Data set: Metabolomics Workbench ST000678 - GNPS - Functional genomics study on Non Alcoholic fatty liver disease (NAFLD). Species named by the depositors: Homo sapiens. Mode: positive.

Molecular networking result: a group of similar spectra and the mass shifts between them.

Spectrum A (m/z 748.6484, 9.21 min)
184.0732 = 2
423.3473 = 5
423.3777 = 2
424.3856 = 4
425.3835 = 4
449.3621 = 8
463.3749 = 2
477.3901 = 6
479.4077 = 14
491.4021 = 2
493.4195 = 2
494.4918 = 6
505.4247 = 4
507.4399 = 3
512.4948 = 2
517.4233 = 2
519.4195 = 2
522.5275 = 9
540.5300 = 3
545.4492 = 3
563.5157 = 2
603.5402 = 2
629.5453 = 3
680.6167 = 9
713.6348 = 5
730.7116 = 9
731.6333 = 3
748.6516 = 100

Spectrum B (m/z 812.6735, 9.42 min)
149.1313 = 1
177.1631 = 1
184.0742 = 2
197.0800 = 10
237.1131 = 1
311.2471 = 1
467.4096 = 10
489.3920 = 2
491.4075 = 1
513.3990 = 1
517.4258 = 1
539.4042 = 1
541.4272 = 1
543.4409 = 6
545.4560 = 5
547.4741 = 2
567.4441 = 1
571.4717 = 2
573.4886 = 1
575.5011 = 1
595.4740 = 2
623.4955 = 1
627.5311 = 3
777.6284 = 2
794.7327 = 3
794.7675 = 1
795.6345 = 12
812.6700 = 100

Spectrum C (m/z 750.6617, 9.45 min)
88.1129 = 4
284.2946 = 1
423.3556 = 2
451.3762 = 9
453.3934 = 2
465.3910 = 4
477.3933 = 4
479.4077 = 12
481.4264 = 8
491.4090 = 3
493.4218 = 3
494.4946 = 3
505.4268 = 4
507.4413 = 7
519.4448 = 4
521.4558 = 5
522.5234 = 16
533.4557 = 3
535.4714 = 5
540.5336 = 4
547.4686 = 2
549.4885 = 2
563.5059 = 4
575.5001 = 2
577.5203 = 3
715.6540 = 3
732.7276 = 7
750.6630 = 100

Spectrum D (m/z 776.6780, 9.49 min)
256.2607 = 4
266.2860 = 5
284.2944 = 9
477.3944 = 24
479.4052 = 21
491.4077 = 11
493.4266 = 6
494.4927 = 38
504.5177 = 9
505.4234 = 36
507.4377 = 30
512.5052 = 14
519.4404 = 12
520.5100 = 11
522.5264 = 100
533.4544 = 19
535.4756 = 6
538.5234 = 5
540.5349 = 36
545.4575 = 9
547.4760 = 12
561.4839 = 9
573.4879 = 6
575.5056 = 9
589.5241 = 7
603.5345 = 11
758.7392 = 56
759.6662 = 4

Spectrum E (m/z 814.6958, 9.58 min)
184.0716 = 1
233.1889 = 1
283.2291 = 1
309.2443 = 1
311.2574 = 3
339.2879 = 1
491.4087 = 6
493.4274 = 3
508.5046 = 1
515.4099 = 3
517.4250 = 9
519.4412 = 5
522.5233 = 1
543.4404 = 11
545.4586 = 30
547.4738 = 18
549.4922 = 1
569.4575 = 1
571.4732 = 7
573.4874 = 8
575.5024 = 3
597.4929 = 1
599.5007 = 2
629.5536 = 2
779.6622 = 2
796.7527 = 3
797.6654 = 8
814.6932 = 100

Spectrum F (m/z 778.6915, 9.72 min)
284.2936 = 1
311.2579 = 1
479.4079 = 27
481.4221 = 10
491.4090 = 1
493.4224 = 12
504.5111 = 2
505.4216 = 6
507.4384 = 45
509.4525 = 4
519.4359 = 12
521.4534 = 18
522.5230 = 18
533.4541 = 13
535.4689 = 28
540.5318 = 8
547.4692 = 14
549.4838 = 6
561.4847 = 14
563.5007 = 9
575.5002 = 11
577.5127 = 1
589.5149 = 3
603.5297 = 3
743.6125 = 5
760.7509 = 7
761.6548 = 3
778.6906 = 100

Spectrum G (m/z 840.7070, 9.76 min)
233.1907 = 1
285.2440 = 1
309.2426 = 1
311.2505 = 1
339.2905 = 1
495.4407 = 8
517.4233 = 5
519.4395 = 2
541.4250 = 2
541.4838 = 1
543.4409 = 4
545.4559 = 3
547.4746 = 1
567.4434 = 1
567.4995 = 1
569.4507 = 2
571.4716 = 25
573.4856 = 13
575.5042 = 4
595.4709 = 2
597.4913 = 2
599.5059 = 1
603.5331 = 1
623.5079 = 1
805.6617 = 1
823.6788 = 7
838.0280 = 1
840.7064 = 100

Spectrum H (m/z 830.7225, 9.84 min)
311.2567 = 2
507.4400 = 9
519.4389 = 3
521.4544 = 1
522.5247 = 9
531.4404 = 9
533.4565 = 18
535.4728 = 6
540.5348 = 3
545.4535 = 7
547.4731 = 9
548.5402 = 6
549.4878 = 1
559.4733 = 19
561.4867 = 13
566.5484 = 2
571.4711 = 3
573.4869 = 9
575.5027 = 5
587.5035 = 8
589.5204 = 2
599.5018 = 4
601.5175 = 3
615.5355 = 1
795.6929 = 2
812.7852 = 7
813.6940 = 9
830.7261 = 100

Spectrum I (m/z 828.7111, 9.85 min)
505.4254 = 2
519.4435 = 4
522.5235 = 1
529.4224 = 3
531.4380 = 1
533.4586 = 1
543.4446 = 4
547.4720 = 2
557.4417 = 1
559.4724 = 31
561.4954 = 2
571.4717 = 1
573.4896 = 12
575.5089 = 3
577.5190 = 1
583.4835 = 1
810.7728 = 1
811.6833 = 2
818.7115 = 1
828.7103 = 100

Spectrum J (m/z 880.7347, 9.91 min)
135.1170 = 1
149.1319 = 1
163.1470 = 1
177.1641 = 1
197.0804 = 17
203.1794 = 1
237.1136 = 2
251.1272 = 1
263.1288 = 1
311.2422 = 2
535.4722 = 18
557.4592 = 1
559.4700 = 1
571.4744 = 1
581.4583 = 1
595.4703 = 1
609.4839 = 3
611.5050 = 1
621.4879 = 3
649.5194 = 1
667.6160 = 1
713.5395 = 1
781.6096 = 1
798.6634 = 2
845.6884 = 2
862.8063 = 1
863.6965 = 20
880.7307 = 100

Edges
G = E +C2H2 (26.0112)
H = E +CH4 (16.0267)
I = E +CH2 (14.0153)
G = B +C2H4 (28.0336)
H = D +C4H6 (54.0446)
H = C +C6H8 (80.0609)
J = B +C5H8 (68.0612)
D = A +C2H4 (28.0296)
F = C +C2H4 (28.0298)

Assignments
E: triacylglycerol; TG 48:5; C51H88O6; [M+NH4]+.
G: Main product ions: 823.6788 C53H91O6+, 573.4856 C37H65O4+, 571.4716 C37H63O4+, 495.4407 C31H59O4+. Level 3: TG 50:6 | C53H90O6 | [M+NH4]+.
H: The ion is C52H96NO6+. Class: Glycerolipids.
I: Level 3: TG 49:5 | C52H90O6 | [M+NH4]+.
B: Precursor ion composition C51H90NO6+; no structure assigned.
D: Assigned ions: 522.5264 C34H68NO2+, 505.4234 C32H57O4+, 494.4927 C32H64NO2+. The ion is C48H90NO6+. Class: Glycerolipids.
C: The ion is C46H88NO6+. Class: Glycerolipids.
J: Formula only (level 4): ion C56H98NO6+; adduct uncertain.
A: Precursor ion composition C46H86NO6+; no structure assigned.
F: The ion is C48H92NO6+. Class: Glycerolipids.
